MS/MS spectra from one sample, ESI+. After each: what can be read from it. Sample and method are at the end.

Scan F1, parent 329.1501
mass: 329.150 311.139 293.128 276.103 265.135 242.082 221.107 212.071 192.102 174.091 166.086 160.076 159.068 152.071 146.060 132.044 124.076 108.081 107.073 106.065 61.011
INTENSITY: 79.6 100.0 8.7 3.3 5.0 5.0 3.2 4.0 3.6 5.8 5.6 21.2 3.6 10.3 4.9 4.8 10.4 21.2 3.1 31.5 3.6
ann: [C18H21N2O4+ precursor] [C18H19N2O3+ loss of H2O] [C18H17N2O2+ loss of 2 H2O] - [C17H17N2O+ loss of CH2O2 + H2O] [C14H12NO3+ loss of C4H9NO] - [C13H10NO2+] - [C11H12NO+] [C9H12NO2+] [C10H10NO+] - [C8H10NO2+] [C9H8NO+] [C8H6NO+] [C7H10NO+] [C7H10N+] - [C7H8N+] -
Annotation?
Ion C18H21N2O4+, likely [M+H]+ of C18H20N2O4; structure open. Estimated probability 0.94. RT 0.7 min.

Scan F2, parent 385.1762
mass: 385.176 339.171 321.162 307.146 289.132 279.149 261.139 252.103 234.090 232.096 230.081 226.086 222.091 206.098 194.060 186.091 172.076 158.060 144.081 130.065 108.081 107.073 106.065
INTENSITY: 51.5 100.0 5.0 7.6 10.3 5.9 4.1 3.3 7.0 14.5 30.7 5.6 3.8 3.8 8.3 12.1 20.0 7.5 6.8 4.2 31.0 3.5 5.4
ann: [C21H25N2O5+ precursor] [C20H23N2O3+ loss of CH2O2] [C20H21N2O2+ loss of CH2O2 + H2O] [C19H19N2O2+ loss of C2H6O3] [C19H17N2O+ loss of C2H8O4] [C18H19N2O+] [C18H17N2+] - [C16H12NO+] [C13H14NO3+] [C13H12NO3+] [C14H12NO2+] - - [C13H8NO+] [C12H12NO+] [C11H10NO+] [C10H8NO+] [C10H10N+] [C9H8N+] [C7H10N+] - [C7H8N+]
What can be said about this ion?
Ion C21H25N2O5+, likely [M+H]+ of C21H24N2O5; structure open. Estimated probability 0.97. RT 1.2 min.

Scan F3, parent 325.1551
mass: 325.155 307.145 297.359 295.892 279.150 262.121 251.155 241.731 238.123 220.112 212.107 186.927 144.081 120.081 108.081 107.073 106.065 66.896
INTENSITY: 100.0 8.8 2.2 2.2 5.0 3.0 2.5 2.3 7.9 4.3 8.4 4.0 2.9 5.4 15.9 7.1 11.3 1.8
ann: [C19H21N2O3+ precursor] [C19H19N2O2+ loss of H2O] - - [C18H19N2O+ loss of CH2O2] [C18H16NO+ loss of CH5NO2] [C17H19N2+ loss of C2H2O3] - [C16H16NO+ loss of C3H5NO2] [C16H14N+] [C14H14NO+] - [C10H10N+] [C8H10N+] [C7H10N+] - [C7H8N+] -
What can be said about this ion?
The ion is C19H21N2O3+. Estimated probability 0.97. RT 1.2 min.

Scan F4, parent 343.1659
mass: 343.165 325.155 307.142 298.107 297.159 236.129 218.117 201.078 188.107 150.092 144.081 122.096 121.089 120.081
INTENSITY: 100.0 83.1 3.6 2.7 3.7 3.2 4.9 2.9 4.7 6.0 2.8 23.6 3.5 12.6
ann: [C19H23N2O4+ precursor] [C19H21N2O3+ loss of H2O] [C19H19N2O2+ loss of 2 H2O] - [C18H21N2O2+ loss of CH2O2] - [C13H16NO2+] - [C12H14NO+] [C9H12NO+] - [C8H12N+] - [C8H10N+]
What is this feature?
Ion C19H23N2O4+, likely [M+H]+ of C19H22N2O4; structure open. Estimated probability 0.92. RT 0.8 min.

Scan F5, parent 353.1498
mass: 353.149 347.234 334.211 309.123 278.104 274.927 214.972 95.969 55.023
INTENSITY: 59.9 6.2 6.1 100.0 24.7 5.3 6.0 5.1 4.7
ann: [C20H21N2O4+ precursor] - - [C18H17N2O3+ loss of C2H4O] - - - - -
Identity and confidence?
The ion is C20H21N2O4+. Estimated probability 0.95. RT 1.4 min.

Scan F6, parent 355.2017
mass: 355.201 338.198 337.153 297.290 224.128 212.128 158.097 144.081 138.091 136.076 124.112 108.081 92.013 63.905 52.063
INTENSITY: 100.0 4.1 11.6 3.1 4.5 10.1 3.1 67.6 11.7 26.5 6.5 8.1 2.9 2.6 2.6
ann: [C21H27N2O3+ precursor] - - - [C12H18NO3+] [C11H18NO3+] [C11H12N+] [C10H10N+] [C8H12NO+] [C8H10NO+] [C8H14N+] [C7H10N+] - - -
What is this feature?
The ion is C21H27N2O3+. Estimated probability 0.97. RT 1.7 min.

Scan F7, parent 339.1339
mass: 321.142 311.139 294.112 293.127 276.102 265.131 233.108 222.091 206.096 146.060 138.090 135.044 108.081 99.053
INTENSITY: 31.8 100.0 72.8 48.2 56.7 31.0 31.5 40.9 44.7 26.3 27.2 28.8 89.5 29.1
ann: - [C18H19N2O3+ loss of CO] [C18H16NO3+ loss of CH3NO] [C18H17N2O2+ loss of CH2O2] [C18H14NO2+ loss of CH5NO2] - [C16H13N2+] [C15H12NO+] [C15H12N+] [C9H8NO+] [C8H12NO+] [C8H7O2+] [C7H10N+] -
What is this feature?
The ion is C19H19N2O4+. Estimated probability 0.97. RT 1.5 min.

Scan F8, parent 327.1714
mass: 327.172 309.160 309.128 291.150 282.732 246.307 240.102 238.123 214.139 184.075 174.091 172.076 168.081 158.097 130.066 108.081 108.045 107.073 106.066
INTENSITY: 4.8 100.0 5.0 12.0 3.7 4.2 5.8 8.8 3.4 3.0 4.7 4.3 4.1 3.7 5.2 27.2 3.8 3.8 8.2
ann: [C19H23N2O3+ precursor] [C19H21N2O2+ loss of H2O] - [C19H19N2O+ loss of 2 H2O] - - [C15H14NO2+ loss of C4H9NO] [C16H16NO+ loss of C3H7NO2] - - [C11H12NO+] [C11H10NO+] [C12H10N+] - [C9H8N+] [C7H10N+] - - [C7H8N+]
What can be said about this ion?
Ion C19H23N2O3+, likely [M+H]+ of C19H22N2O3; structure open. Estimated probability 0.96. RT 1.5 min.

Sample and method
Acquired on: LTQ Orbitrap
Preparation in this study: Purified compounds analysed on an LTQ Orbitrap in positive mode.
Run type: standard
Material: purified plant natural compounds
Method: LTQ Orbitrap, positive mode
Title: MSMS-Chooser-[PF077-STDS-01]
